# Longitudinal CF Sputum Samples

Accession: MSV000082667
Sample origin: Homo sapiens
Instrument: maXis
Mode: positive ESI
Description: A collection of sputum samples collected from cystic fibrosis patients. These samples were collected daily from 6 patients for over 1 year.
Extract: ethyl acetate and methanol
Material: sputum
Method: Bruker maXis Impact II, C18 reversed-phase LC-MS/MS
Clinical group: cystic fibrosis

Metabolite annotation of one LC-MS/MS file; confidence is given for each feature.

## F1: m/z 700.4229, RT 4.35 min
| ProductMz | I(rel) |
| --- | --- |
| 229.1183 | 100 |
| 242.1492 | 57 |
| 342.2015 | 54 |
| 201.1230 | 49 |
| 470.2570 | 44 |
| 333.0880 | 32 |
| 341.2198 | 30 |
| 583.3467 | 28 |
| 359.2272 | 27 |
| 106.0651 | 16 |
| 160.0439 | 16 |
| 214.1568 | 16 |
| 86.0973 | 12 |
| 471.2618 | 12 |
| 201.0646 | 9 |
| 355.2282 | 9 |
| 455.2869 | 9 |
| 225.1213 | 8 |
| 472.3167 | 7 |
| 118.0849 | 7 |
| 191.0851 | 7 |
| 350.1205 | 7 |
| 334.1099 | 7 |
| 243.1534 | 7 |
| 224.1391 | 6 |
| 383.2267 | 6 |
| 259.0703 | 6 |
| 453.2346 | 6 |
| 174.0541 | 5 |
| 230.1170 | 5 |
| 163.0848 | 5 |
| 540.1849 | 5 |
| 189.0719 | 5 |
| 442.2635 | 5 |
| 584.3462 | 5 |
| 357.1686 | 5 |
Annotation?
Ion formula C32H58N7O10+; adduct and structure open. Likely class: Carboxylic acids and derivatives.
Fragment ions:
m/z 106.0651 C7H8N+
m/z 174.0541 C10H8NO2+
m/z 191.0851 C15H11+
m/z 201.0646 C11H9N2O2+
m/z 201.1230 C9H17N2O3+
m/z 224.1391 C11H18N3O2+
m/z 230.1170 C14H16NO2+
m/z 242.1492 C11H20N3O3+
m/z 259.0703 C13H11N2O4+
m/z 359.2272 C16H31N4O5+
m/z 453.2346 C21H33N4O7+
m/z 470.2570 C16H36N7O9+
m/z 472.3167 C27H42N3O4+
m/z 584.3462 C31H46N5O6+ (CH12N2O4 lost)

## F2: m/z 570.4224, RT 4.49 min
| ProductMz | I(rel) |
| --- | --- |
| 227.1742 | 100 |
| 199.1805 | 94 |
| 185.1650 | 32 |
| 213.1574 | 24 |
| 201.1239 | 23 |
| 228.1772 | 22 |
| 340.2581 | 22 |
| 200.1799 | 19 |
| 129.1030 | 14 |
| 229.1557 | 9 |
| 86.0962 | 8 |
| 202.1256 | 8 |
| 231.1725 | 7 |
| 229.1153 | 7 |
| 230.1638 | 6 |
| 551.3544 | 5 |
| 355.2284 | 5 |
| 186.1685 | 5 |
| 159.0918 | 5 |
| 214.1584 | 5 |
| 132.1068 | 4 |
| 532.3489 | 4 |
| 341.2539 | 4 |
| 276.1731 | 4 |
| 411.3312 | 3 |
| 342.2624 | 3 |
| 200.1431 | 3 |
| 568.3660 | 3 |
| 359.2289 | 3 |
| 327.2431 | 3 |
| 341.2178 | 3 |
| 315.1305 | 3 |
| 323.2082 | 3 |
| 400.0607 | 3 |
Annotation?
Ion C29H56N5O6+, likely [M+H]+ of C29H55N5O6; structure open.
Fragment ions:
m/z 86.0962 C5H12N+
m/z 129.1030 C6H13N2O+
m/z 159.0918 C10H11N2+
m/z 185.1650 C10H21N2O+
m/z 199.1805 C11H23N2O+
m/z 201.1239 C9H17N2O3+
m/z 227.1742 C12H23N2O2+
m/z 229.1557 C11H21N2O3+
m/z 230.1638 C14H20N3+
m/z 340.2581 C18H34N3O3+

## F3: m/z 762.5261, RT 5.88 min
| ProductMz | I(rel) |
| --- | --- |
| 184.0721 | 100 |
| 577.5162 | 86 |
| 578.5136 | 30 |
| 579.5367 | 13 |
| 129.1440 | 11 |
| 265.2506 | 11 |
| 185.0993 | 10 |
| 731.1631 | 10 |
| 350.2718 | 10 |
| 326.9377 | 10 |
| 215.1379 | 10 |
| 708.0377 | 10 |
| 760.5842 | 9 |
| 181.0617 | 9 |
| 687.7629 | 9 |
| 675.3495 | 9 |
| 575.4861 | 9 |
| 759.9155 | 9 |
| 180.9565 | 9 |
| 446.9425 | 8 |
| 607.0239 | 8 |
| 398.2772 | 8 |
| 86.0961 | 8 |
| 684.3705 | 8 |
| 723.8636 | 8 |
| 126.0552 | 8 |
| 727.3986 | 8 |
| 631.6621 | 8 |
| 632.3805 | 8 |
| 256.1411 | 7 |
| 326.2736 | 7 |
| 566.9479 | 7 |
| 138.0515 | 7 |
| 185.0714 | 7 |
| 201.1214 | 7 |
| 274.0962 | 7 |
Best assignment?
[M+H]+ of PS 34:1, C40H76NO10P (rule-based lipid annotation).
Fragment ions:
m/z 126.0552 C6H8NO2+
m/z 181.0617 C6H14O4P+
m/z 265.2506 C18H33O+
m/z 575.4861 C33H67O7+ (C7H10NO3P lost)
m/z 577.5162 C37H69O4+ (C3H8NO6P lost)
m/z 578.5136 C36H68NO4+ (C4H9O6P lost)
m/z 579.5367 C37H71O4+ (C3H6NO6P lost)

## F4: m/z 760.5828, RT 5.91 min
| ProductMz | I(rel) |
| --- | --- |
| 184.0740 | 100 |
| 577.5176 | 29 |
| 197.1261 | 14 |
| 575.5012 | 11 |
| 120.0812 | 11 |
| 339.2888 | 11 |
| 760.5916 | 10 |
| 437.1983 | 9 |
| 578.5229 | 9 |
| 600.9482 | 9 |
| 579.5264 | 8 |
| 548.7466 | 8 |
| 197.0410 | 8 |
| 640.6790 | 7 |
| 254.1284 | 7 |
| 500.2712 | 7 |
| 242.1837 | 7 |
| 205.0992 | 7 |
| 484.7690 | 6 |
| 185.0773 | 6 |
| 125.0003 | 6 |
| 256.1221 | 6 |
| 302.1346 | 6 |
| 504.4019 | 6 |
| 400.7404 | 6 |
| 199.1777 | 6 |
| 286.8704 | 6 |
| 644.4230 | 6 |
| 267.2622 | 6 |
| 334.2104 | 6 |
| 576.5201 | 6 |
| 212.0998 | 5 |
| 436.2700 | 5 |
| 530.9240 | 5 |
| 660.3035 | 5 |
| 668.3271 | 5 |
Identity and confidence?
[M+H]+ of PC 34:1, C42H82NO8P (rule-based lipid annotation).
Fragment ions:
m/z 120.0812 C8H10N+
m/z 125.0003 C2H6O4P+
m/z 205.0992 C9H18O3P+
m/z 302.1346 C10H25NO7P+
m/z 339.2888 C21H39O3+
m/z 575.5012 C37H67O4+ (C5H16NO4P lost)
m/z 577.5176 C37H69O4+ (C5H14NO4P lost)
m/z 760.5916 precursor

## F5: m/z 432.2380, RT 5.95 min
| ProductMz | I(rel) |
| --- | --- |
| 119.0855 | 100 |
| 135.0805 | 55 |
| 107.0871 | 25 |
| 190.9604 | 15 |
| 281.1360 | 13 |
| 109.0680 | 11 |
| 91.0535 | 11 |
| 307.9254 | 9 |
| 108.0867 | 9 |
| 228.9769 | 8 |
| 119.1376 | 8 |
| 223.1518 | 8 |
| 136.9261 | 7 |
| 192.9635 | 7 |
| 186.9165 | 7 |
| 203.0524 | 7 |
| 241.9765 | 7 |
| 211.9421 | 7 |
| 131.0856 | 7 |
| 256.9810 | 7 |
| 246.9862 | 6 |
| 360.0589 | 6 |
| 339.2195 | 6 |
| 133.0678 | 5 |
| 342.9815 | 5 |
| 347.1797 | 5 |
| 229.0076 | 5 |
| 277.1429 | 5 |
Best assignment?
Ion formula C24H34NO6+; adduct and structure open.
Fragment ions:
m/z 91.0535 C7H7+
m/z 119.0855 C9H11+
m/z 131.0856 C10H11+
m/z 135.0805 C9H11O+
m/z 277.1429 C16H21O4+ (C8H13NO2 lost)
